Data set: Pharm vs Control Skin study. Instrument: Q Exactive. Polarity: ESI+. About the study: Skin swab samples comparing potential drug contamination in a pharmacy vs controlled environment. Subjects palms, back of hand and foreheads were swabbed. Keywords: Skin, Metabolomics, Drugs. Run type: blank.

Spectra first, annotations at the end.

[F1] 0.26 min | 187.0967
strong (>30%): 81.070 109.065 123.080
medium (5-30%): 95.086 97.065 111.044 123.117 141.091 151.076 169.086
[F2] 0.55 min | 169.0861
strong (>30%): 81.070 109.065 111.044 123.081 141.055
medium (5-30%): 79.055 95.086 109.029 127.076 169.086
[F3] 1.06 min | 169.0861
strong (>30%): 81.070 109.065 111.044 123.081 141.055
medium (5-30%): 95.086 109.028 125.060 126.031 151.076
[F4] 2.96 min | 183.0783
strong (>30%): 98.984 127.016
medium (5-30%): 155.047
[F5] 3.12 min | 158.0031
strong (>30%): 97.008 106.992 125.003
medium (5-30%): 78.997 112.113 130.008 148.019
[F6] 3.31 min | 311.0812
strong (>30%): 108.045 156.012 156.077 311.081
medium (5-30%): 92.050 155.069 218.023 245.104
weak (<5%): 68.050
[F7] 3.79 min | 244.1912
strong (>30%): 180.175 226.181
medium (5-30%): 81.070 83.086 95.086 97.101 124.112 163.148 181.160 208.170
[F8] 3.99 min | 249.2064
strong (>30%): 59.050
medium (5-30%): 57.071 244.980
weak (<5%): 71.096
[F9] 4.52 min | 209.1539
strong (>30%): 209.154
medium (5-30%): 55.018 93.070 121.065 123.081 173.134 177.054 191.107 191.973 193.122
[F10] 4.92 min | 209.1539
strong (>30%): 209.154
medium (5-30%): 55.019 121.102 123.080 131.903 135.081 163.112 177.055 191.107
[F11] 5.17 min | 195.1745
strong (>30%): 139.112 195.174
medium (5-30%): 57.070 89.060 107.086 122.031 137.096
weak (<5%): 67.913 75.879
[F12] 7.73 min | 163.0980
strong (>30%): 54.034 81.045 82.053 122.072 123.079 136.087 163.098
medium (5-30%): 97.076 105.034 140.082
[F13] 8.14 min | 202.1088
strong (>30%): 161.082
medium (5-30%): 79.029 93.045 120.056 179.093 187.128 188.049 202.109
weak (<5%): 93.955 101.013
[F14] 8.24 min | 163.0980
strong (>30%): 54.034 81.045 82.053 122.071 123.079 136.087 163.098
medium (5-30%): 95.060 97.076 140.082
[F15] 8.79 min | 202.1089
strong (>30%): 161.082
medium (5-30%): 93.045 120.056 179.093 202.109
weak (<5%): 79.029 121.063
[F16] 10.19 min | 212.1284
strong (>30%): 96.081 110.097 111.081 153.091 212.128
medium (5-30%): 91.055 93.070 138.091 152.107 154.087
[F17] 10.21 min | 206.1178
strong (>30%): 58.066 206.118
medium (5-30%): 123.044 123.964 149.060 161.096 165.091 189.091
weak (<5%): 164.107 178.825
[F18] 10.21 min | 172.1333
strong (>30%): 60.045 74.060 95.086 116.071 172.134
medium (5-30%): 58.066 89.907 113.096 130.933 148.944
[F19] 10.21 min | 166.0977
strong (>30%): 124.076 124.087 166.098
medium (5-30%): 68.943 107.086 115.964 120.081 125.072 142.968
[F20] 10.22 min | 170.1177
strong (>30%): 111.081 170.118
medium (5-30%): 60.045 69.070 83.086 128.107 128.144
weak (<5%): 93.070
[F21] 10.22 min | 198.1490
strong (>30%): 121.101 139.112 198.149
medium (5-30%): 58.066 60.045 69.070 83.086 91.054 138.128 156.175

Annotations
F1 (187.0967): Composition C9H15O4+; not identified further. (p = 1.00).
Peak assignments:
81.070 C6H9+ (C3H6O4 lost)
95.086 C7H11+ (C2H4O4 lost)
97.065 C6H9O+ (C3H6O3 lost)
109.065 C7H9O+ (C2H6O3 lost)
111.044 C6H7O2+ (C3H8O2 lost)
141.091 C8H13O2+ (CH2O2 lost)
151.076 C9H11O2+ (2 H2O lost)
169.086 C9H13O3+ (H2O lost)
F2 (169.0861): C9H13O3+; most likely C9H12O3 as [M+H]+. No structure assigned. (p = 0.79).
Peak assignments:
79.055 C6H7+ (C3H6O3 lost)
81.070 C6H9+ (C3H4O3 lost)
95.086 C7H11+ (C2H2O3 lost)
109.029 C6H5O2+ (C3H8O lost)
109.065 C7H9O+ (C2H4O2 lost)
111.044 C6H7O2+ (C3H6O lost)
127.076 C7H11O2+ (C2H2O lost)
141.055 C7H9O3+ (C2H4 lost)
169.086 precursor
Candidates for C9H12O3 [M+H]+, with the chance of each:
3-methyl-2-(3-oxobutyl)-2H-furan-5-one, CC(=O)CCC1OC(=O)C=C1C: 24%
CC(=O)CCC1=C(C)COC1=O (in silico): 8%
3,5-dimethyl-5-(2-oxopropyl)furan-2-one, CC(=O)CC1(C)C=C(C)C(=O)O1: 5%
2-(3-oxobutyl)cyclopentane-1,3-dione, CC(=O)CCC1C(=O)CCC1=O: 3%
not listed: 60%
F3 (169.0861): C9H13O3+; most likely C9H12O3 as [M+H]+. No structure assigned. (p = 0.78).
Peak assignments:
81.070 C6H9+ (C3H4O3 lost)
95.086 C7H11+ (C2H2O3 lost)
109.028 C6H5O2+ (C3H8O lost)
109.065 C7H9O+ (C2H4O2 lost)
111.044 C6H7O2+ (C3H6O lost)
125.060 C7H9O2+ (C2H4O lost)
126.031 C6H6O3+•
141.055 C7H9O3+ (C2H4 lost)
151.076 C9H11O2+ (H2O lost)
Candidates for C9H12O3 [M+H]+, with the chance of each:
3-methyl-2-(3-oxobutyl)-2H-furan-5-one, CC(=O)CCC1OC(=O)C=C1C: 24%
CC(=O)CCC1=C(C)COC1=O (in silico): 8%
3,5-dimethyl-5-(2-oxopropyl)furan-2-one, CC(=O)CC1(C)C=C(C)C(=O)O1: 5%
2-(3-oxobutyl)cyclopentane-1,3-dione, CC(=O)CCC1C(=O)CCC1=O: 3%
not listed: 60%
F4 (183.0783): Best structure, with high confidence: Triethyl phosphate, CCOP(=O)(OCC)OCC (C6H15O4P, [M+H]+). (p = 0.98).
Peak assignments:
98.984 H4O4P+ (C6H12 lost)
127.016 C2H8O4P+ (C4H8 lost)
155.047 C4H12O4P+ (C2H4 lost)
Candidates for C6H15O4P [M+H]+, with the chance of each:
Triethyl phosphate, CCOP(=O)(OCC)OCC: 98%
not listed: 2%
F5 (158.0031): No annotation.
F6 (311.0812): Neutral formula C12H14N4O4S ([M+H]+); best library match Sulfadimethoxine, SMILES COc1cc(NS(=O)(=O)c2ccc(N)cc2)nc(OC)n1. Alternative with the same formula: Sulfadoxine (COc1ncnc(NS(=O)(=O)c2ccc(N)cc2)c1OC).
Peak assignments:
92.050 C6H6N+
108.045 C6H6NO+
156.012 C6H6NO2S+ (C6H9N3O2 lost)
156.077 C6H10N3O2+ (C6H5NO2S lost)
218.023 C6H8N3O4S+ (C6H7N lost)
245.104 C12H13N4O2+ (H2O2S lost)
311.081 precursor
F7 (244.1912): C13H26NO3+; most likely C13H25NO3 as [M+H]+. No structure assigned. Likely class: Fatty Acyls.
Peak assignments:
81.070 C6H9+ (C7H17NO3 lost)
83.086 C6H11+ (C7H15NO3 lost)
95.086 C7H11+ (C6H15NO3 lost)
97.101 C7H13+ (C6H13NO3 lost)
124.112 C8H14N+ (C5H12O3 lost)
163.148 C12H19+ (CH7NO3 lost)
180.175 C12H22N+ (CH2O2 + H2O lost)
181.160 C12H21O+ (CH5NO2 lost)
208.170 C13H22NO+ (2 H2O lost)
226.181 C13H24NO2+ (H2O lost)
Candidates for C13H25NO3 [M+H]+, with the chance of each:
13-amino-13-oxotridecanoic acid, NC(=O)CCCCCCCCCCCC(=O)O (in silico): 21%
not listed: 79%
F8 (249.2064): C13H29O4+; most likely C13H28O4 as [M+H]+. No structure assigned. (p = 0.91).
Peak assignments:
57.071 C4H9+ (C9H20O4 lost)
59.050 C3H7O+ (C10H22O3 lost)
Candidates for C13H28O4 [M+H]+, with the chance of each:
Tri(propylene glycol) butyl ether, CCCCOCC(C)OCC(C)OCC(C)O: 25%
Tripropylene glycol butyl ether, CCCCOC(CC)OC(C)COC(O)CC: 8%
1-[1-(2-butoxypropoxy)propan-2-yloxy]propan-2-ol, CCCCOC(C)COCC(C)OCC(C)O: 5%
not listed: 62%
F9 (209.1539): Composition C13H21O2+; not identified further. (p = 0.93).
Peak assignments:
55.018 C3H3O+ (C10H18O lost)
93.070 C7H9+ (C6H12O2 lost)
121.065 C8H9O+ (C5H12O lost)
173.134 C13H17+ (2 H2O lost)
193.122 C12H17O2+ (CH4 lost)
209.154 precursor
F10 (209.1539): Composition C13H21O2+; not identified further. (p = 0.94).
Peak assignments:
55.019 C3H3O+ (C10H18O lost)
121.102 C9H13+ (C4H8O2 lost)
135.081 C9H11O+ (C4H10O lost)
163.112 C11H15O+ (C2H6O lost)
209.154 precursor
Candidates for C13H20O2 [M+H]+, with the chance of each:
CC(C)C1CCC(C)C2(O)CC(=O)C=C12: 11%
CC1(C)OC1CCC1=CCCC(C=O)C1: 6%
propyl 2,4-bis(ethenyl)cyclopentane-1-carboxylate, C=CC1CC(C=C)C(C(=O)OCCC)C1: 6%
not listed: 77%
F11 (195.1745): Composition C13H23O+; not identified further.
Peak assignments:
57.070 C4H9+ (C9H14O lost)
107.086 C8H11+ (C5H12O lost)
137.096 C9H13O+ (C4H10 lost)
139.112 C9H15O+ (C4H8 lost)
195.174 precursor
F12 (163.0980): Composition C8H11N4+; not identified further.
Peak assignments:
54.034 C3H4N+ (C5H7N3 lost)
81.045 C4H5N2+ (C4H6N2 lost)
97.076 C5H9N2+ (C3H2N2 lost)
122.072 C6H8N3+ (C2H3N lost)
136.087 C7H10N3+ (HCN lost)
163.098 precursor
F13 (202.1088): Composition C10H12N5+; not identified further. (p = 0.99).
Peak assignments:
79.029 C4H3N2+ (C6H9N3 lost)
93.045 C5H5N2+ (C5H7N3 lost)
120.056 C6H6N3+ (C4H6N2 lost)
161.082 C8H9N4+ (C2H3N lost)
202.109 precursor
F14 (163.0980): Composition C8H11N4+; not identified further. (p = 1.00).
Peak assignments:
54.034 C3H4N+ (C5H7N3 lost)
81.045 C4H5N2+ (C4H6N2 lost)
95.060 C5H7N2+ (C3H4N2 lost)
97.076 C5H9N2+ (C3H2N2 lost)
122.071 C6H8N3+ (C2H3N lost)
136.087 C7H10N3+ (HCN lost)
163.098 precursor
F15 (202.1089): Composition C10H12N5+; not identified further.
Peak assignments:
79.029 C4H3N2+ (C6H9N3 lost)
93.045 C5H5N2+ (C5H7N3 lost)
120.056 C6H6N3+ (C4H6N2 lost)
161.082 C8H9N4+ (C2H3N lost)
202.109 precursor
F16 (212.1284): Composition C11H18NO3+; not identified further. (p = 0.99).
Peak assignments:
91.055 C7H7+ (C4H11NO3 lost)
93.070 C7H9+ (C4H9NO3 lost)
96.081 C6H10N+ (C5H8O3 lost)
110.097 C7H12N+ (C4H6O3 lost)
111.081 C7H11O+ (C4H7NO2 lost)
138.091 C8H12NO+ (C3H6O2 lost)
152.107 C9H14NO+ (C2H4O2 lost)
153.091 C9H13O2+ (C2H5NO lost)
154.087 C8H12NO2+ (C3H6O lost)
212.128 precursor
F17 (206.1178): Composition C12H16NO2+; not identified further. (p = 0.98).
Peak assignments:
58.066 C3H8N+ (C9H8O2 lost)
123.044 C7H7O2+ (C5H9N lost)
149.060 C9H9O2+ (C3H7N lost)
161.096 C11H13O+ (CH3NO lost)
164.107 C10H14NO+ (C2H2O lost)
165.091 C10H13O2+ (C2H3N lost)
189.091 C12H13O2+ (NH3 lost)
206.118 precursor
F18 (172.1333): Composition C9H18NO2+; not identified further. (p = 1.00).
Peak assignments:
58.066 C3H8N+ (C6H10O2 lost)
60.045 C2H6NO+ (C7H12O lost)
74.060 C3H8NO+ (C6H10O lost)
95.086 C7H11+ (C2H7NO2 lost)
113.096 C7H13O+ (C2H5NO lost)
116.071 C5H10NO2+ (C4H8 lost)
172.134 precursor
F19 (166.0977): C8H12N3O+; most likely C8H11N3O as [M+H]+. No structure assigned. (p = 0.94).
Peak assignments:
124.076 C7H10NO+ (CH2N2 lost)
124.087 C6H10N3+ (C2H2O lost)
125.072 C6H9N2O+ (C2H3N lost)
166.098 precursor
Candidates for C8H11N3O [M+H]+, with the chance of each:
N-(4,6-dimethylpyrimidin-2-yl)acetamide, CC(=O)Nc1nc(C)cc(C)n1: 17%
N-(2,5-dimethylpyrimidin-4-yl)acetamide, CC(=O)Nc1nc(C)ncc1C (in silico): 3%
not listed: 80%
F20 (170.1177): Composition C9H16NO2+; not identified further.
Peak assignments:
60.045 C2H6NO+ (C7H10O lost)
69.070 C5H9+ (C4H7NO2 lost)
83.086 C6H11+ (C3H5NO2 lost)
93.070 C7H9+ (C2H7NO2 lost)
111.081 C7H11O+ (C2H5NO lost)
128.107 C7H14NO+ (C2H2O lost)
170.118 precursor
F21 (198.1490): Composition C11H20NO2+; not identified further.
Peak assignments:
58.066 C3H8N+ (C8H12O2 lost)
60.045 C2H6NO+ (C9H14O lost)
69.070 C5H9+ (C6H11NO2 lost)
83.086 C6H11+ (C5H9NO2 lost)
91.054 C7H7+ (C4H13NO2 lost)
121.101 C9H13+ (C2H7NO2 lost)
138.128 C9H16N+ (C2H4O2 lost)
139.112 C9H15O+ (C2H5NO lost)
198.149 precursor
Candidates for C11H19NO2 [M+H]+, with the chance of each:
1-acetyl-2,2,6,6-tetramethylpiperidin-4-one, CC(=O)N1C(C)(C)CC(=O)CC1(C)C: 16%
N-[2-(4-oxocyclohexyl)propan-2-yl]acetamide, CC(=O)NC(C)(C)C1CCC(=O)CC1: 4%
not listed: 80%
